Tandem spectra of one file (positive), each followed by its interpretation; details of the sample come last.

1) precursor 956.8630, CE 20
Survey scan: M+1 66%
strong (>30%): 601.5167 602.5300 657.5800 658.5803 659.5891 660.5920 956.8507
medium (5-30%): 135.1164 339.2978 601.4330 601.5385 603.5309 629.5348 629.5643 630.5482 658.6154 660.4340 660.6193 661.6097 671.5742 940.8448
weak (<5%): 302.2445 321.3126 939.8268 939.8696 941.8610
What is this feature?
The ion is C61H114NO6+. Likely class: Glycerolipids. Confidence 1.00. Retention 9.8 min.
Annotated peaks: 661.6097 = C43H81O4+ | 660.6193 = C39H82NO6+ | 658.6154 = C43H80NO3+ | 657.5800 = C43H77O4+ | 630.5482 = C40H72NO4+ | 603.5309 = C39H71O4+ | 601.5385 = C36H73O6+ | 601.5167 = C39H69O4+ | 321.3126 = C22H41O+ | 135.1164 = C10H15+

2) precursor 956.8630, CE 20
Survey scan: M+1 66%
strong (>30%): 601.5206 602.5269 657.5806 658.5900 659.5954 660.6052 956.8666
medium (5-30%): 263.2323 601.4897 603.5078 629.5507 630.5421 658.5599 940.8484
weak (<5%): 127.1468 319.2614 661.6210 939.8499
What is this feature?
triacylglycerol; TG 58:4; C61H110O6; [M+NH4]+. Retention 9.9 min.
Annotated peaks: 956.8666 = C61H114NO6+ precursor | 659.5954 = C43H79O4+ | 657.5806 = C43H77O4+ | 630.5421 = C40H72NO4+ | 629.5507 = C41H73O4+ | 601.5206 = C39H69O4+ | 319.2614 = C21H35O2+ | 127.1468 = C9H19+

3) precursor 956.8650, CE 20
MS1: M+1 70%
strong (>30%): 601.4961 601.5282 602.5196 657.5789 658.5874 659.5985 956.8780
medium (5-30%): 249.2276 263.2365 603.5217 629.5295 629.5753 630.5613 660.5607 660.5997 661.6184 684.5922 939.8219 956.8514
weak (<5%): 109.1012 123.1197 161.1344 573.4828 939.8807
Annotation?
The ion is C61H114NO6+. Likely class: Glycerolipids. Confidence 0.98. Retention 9.9 min.
Annotated peaks: 684.5922 = C44H78NO4+ | 661.6184 = C43H81O4+ | 660.5607 = C41H74NO5+ | 659.5985 = C43H79O4+ | 657.5789 = C43H77O4+ | 629.5753 = C38H77O6+ | 263.2365 = C18H31O+ | 109.1012 = C8H13+

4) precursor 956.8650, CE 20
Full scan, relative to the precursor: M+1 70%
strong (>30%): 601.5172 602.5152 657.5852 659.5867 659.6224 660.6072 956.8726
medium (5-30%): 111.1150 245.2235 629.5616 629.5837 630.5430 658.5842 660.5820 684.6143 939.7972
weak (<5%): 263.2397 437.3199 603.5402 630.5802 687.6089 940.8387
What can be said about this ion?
The ion is C61H114NO6+. Likely class: Glycerolipids. Confidence 1.00. Retention 9.9 min.
Annotated peaks: 956.8726 = C61H114NO6+ precursor | 940.8387 = C60H110NO6+ | 684.6143 = C41H82NO6+ | 659.6224 = C40H83O6+ | 657.5852 = C43H77O4+ | 630.5802 = C41H76NO3+ | 630.5430 = C40H72NO4+ | 629.5837 = C42H77O3+ | 602.5152 = C38H68NO4+ | 601.5172 = C39H69O4+ | 437.3199 = C33H41+

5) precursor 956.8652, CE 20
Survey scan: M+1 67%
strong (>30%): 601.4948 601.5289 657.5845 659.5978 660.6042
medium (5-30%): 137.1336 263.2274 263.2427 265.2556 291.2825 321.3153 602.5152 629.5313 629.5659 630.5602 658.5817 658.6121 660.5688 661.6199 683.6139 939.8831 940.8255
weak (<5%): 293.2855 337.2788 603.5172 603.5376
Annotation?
The ion is C61H114NO6+. Likely class: Glycerolipids. Confidence 0.98. Retention 9.9 min.
Annotated peaks: 940.8255 = C60H110NO6+ | 683.6139 = C42H83O6+ | 659.5978 = C43H79O4+ | 658.6121 = C43H80NO3+ | 658.5817 = C42H76NO4+ | 657.5845 = C43H77O4+ | 603.5376 = C39H71O4+ | 602.5152 = C38H68NO4+ | 321.3153 = C22H41O+ | 293.2855 = C20H37O+ | 137.1336 = C10H17+

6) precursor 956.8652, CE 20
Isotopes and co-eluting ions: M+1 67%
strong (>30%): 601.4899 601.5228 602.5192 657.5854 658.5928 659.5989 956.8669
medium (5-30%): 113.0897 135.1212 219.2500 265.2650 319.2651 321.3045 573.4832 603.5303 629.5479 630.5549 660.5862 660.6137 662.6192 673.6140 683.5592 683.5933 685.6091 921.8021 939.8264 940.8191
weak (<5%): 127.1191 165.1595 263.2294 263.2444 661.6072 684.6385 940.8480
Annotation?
The ion is C61H114NO6+. Likely class: Glycerolipids. Confidence 1.00. Retention 9.9 min.
Annotated peaks: 956.8669 = C61H114NO6+ precursor | 685.6091 = C45H81O4+ | 683.5933 = C45H79O4+ | 673.6140 = C44H81O4+ | 660.6137 = C39H82NO6+ | 659.5989 = C43H79O4+ | 658.5928 = C39H80NO6+ | 657.5854 = C43H77O4+ | 629.5479 = C41H73O4+ | 603.5303 = C39H71O4+ | 602.5192 = C38H68NO4+ | 601.5228 = C39H69O4+ | 573.4832 = C37H65O4+ | 319.2651 = C21H35O2+

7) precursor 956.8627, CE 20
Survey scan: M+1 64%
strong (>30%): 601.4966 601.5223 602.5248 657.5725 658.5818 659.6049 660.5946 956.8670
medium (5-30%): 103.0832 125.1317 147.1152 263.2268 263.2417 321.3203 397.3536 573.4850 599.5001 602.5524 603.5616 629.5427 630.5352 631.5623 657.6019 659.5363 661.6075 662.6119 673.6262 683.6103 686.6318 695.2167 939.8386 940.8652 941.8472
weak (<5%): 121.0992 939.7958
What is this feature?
The ion is C61H114NO6+. Likely class: Glycerolipids. Confidence 1.00. Retention 9.9 min.
Annotated peaks: 956.8670 = C61H114NO6+ precursor | 939.8386 = C61H111O6+ | 686.6318 = C41H84NO6+ | 662.6119 = C42H80NO4+ | 660.5946 = C42H78NO4+ | 658.5818 = C42H76NO4+ | 657.6019 = C40H81O6+ | 631.5623 = C41H75O4+ | 602.5524 = C39H72NO3+ | 601.5223 = C39H69O4+ | 599.5001 = C39H67O4+ | 573.4850 = C37H65O4+ | 125.1317 = C9H17+

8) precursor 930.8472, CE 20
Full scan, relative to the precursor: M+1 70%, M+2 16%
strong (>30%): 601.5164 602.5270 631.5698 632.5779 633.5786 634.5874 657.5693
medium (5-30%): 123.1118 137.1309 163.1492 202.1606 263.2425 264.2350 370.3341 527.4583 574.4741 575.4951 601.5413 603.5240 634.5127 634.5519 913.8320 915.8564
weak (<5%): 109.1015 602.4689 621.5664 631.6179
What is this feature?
The ion is C59H112NO6+. Likely class: Glycerolipids. Confidence 0.97. Retention 9.9 min.
Annotated peaks: 633.5786 = C41H77O4+ | 632.5779 = C37H78NO6+ | 631.5698 = C41H75O4+ | 601.5413 = C36H73O6+ | 601.5164 = C39H69O4+ | 370.3341 = C22H44NO3+ | 202.1606 = C14H20N+ | 163.1492 = C12H19+ | 109.1015 = C8H13+

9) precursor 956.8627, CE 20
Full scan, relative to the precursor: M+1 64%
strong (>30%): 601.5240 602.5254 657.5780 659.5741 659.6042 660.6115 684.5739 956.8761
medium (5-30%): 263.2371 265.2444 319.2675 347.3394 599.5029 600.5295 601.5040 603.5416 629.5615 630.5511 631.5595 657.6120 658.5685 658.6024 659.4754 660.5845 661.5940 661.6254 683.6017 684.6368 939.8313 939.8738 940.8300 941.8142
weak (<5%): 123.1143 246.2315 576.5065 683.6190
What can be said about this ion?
The ion is C61H114NO6+. Likely class: Glycerolipids. Confidence 0.96. Retention 9.9 min.
Annotated peaks: 940.8300 = C60H110NO6+ | 939.8313 = C61H111O6+ | 683.6190 = C42H83O6+ | 683.6017 = C45H79O4+ | 660.6115 = C39H82NO6+ | 658.6024 = C39H80NO6+ | 657.5780 = C43H77O4+ | 630.5511 = C40H72NO4+ | 601.5240 = C39H69O4+ | 599.5029 = C39H67O4+ | 263.2371 = C18H31O+

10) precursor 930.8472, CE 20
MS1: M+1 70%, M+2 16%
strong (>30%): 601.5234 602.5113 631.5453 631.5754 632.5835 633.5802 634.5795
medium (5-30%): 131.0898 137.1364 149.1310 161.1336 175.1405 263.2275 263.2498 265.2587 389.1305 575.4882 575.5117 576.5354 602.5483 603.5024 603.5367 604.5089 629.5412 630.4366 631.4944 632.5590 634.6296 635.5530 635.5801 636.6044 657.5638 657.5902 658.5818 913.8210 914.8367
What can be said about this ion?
The ion is C59H112NO6+. Likely class: Glycerolipids. Confidence 0.96. Retention 9.9 min.
Annotated peaks: 913.8210 = C59H109O6+ | 658.5818 = C42H76NO4+ | 634.5795 = C40H76NO4+ | 633.5802 = C41H77O4+ | 632.5835 = C37H78NO6+ | 632.5590 = C40H74NO4+ | 603.5367 = C39H71O4+ | 603.5024 = C38H67O5+ | 602.5483 = C39H72NO3+ | 602.5113 = C38H68NO4+ | 601.5234 = C39H69O4+ | 576.5354 = C37H70NO3+ | 161.1336 = C12H17+

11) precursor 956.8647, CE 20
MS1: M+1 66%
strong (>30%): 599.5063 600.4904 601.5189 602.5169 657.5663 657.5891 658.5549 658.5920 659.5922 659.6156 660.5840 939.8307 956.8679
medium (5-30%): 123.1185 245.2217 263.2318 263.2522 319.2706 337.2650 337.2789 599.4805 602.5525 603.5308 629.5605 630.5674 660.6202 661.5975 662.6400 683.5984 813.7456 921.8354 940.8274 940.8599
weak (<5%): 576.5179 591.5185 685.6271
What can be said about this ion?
The ion is C61H114NO6+. Likely class: Glycerolipids. Confidence 0.96. Retention 9.9 min.
Annotated peaks: 956.8679 = C61H114NO6+ precursor | 940.8274 = C60H110NO6+ | 939.8307 = C61H111O6+ | 683.5984 = C45H79O4+ | 662.6400 = C43H84NO3+ | 659.6156 = C40H83O6+ | 659.5922 = C43H79O4+ | 630.5674 = C37H76NO6+ | 603.5308 = C39H71O4+ | 602.5525 = C39H72NO3+ | 602.5169 = C38H68NO4+ | 601.5189 = C39H69O4+ | 599.5063 = C39H67O4+ | 576.5179 = C33H70NO6+

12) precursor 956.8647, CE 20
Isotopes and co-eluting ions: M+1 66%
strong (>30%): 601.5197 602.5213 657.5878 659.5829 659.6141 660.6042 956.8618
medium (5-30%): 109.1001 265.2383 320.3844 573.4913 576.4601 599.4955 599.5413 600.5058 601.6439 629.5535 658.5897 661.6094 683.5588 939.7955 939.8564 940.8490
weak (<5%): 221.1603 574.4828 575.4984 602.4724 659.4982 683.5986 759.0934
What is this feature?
The ion is C61H114NO6+. Likely class: Glycerolipids. Confidence 0.96. Retention 9.9 min.
Annotated peaks: 956.8618 = C61H114NO6+ precursor | 683.5986 = C45H79O4+ | 659.6141 = C40H83O6+ | 629.5535 = C41H73O4+ | 601.5197 = C39H69O4+ | 599.5413 = C40H71O3+ | 576.4601 = C35H62NO5+ | 574.4828 = C36H64NO4+ | 573.4913 = C37H65O4+ | 109.1001 = C8H13+

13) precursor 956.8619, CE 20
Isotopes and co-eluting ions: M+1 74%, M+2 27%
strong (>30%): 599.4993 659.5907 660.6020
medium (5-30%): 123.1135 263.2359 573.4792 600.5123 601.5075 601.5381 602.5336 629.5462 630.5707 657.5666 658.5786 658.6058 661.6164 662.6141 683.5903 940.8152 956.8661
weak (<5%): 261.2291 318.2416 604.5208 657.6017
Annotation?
[M+NH4]+ of TG 58:4, C61H110O6 (rule-based lipid annotation). Retention 9.9 min.
Annotated peaks: 956.8661 = C61H114NO6+ precursor | 661.6164 = C43H81O4+ | 658.5786 = C42H76NO4+ | 657.6017 = C40H81O6+ | 630.5707 = C37H76NO6+ | 629.5462 = C41H73O4+ | 602.5336 = C35H72NO6+ | 601.5381 = C36H73O6+ | 599.4993 = C39H67O4+ | 318.2416 = C20H32NO2+ | 263.2359 = C18H31O+

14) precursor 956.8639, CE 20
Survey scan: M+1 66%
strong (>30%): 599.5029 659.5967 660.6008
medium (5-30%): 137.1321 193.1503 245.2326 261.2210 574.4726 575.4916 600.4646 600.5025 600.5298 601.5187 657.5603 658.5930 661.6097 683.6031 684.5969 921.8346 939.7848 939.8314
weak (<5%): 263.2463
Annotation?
Lipid: TG 58:4 (C61H110O6, [M+NH4]+). Retention 9.9 min.
Annotated peaks: 939.8314 = C61H111O6+ | 921.8346 = C61H109O5+ | 684.5969 = C44H78NO4+ | 683.6031 = C45H79O4+ | 661.6097 = C43H81O4+ | 659.5967 = C43H79O4+ | 658.5930 = C39H80NO6+ | 601.5187 = C39H69O4+ | 600.5025 = C38H66NO4+ | 599.5029 = C39H67O4+ | 261.2210 = C18H29O+ | 137.1321 = C10H17+

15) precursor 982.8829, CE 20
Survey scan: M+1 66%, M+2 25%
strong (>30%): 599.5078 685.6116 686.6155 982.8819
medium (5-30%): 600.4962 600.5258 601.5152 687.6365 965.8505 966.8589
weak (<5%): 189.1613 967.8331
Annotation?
triacylglycerol; TG 60:5; C63H112O6; [M+NH4]+. Retention 9.9 min.
Annotated peaks: 982.8819 = C63H116NO6+ precursor | 965.8505 = C63H113O6+ | 685.6116 = C45H81O4+ | 601.5152 = C39H69O4+ | 600.4962 = C38H66NO4+ | 599.5078 = C39H67O4+

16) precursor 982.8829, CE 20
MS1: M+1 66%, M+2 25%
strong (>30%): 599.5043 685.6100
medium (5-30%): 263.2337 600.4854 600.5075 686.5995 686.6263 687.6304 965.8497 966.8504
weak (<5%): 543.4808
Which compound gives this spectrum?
The ion is C63H116NO6+. Likely class: Glycerolipids. Confidence 0.99. Retention 9.9 min.
Annotated peaks: 966.8504 = C62H112NO6+ | 965.8497 = C63H113O6+ | 687.6304 = C45H83O4+ | 686.6263 = C41H84NO6+ | 685.6100 = C45H81O4+ | 599.5043 = C39H67O4+ | 543.4808 = C36H63O3+

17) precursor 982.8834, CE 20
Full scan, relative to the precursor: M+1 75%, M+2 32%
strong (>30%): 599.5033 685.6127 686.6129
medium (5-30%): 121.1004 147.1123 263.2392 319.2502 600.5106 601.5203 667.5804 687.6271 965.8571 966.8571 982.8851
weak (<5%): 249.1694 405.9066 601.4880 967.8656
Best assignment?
The ion is C63H116NO6+. Likely class: Glycerolipids. Confidence 0.99. Retention 9.9 min.
Annotated peaks: 982.8851 = C63H116NO6+ precursor | 965.8571 = C63H113O6+ | 687.6271 = C45H83O4+ | 686.6129 = C44H80NO4+ | 685.6127 = C45H81O4+ | 601.5203 = C39H69O4+ | 599.5033 = C39H67O4+ | 263.2392 = C18H31O+ | 249.1694 = C12H25O5+ | 121.1004 = C9H13+

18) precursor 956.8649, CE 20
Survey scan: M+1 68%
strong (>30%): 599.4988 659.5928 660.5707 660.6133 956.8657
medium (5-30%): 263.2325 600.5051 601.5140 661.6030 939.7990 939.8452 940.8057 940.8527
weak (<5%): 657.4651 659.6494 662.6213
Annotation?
The ion is C61H114NO6+. Likely class: Glycerolipids. Confidence 0.96. Retention 9.9 min.
Annotated peaks: 956.8657 = C61H114NO6+ precursor | 939.8452 = C61H111O6+ | 660.6133 = C39H82NO6+ | 659.5928 = C43H79O4+ | 601.5140 = C39H69O4+ | 599.4988 = C39H67O4+

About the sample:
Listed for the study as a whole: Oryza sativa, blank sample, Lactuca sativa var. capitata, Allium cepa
Acquired on: Waters Xevo G2 Q-Tof
This injection: organism: Triticum aestivum; cultivar: Nanbu komugi; tissue: Endosperm
Project: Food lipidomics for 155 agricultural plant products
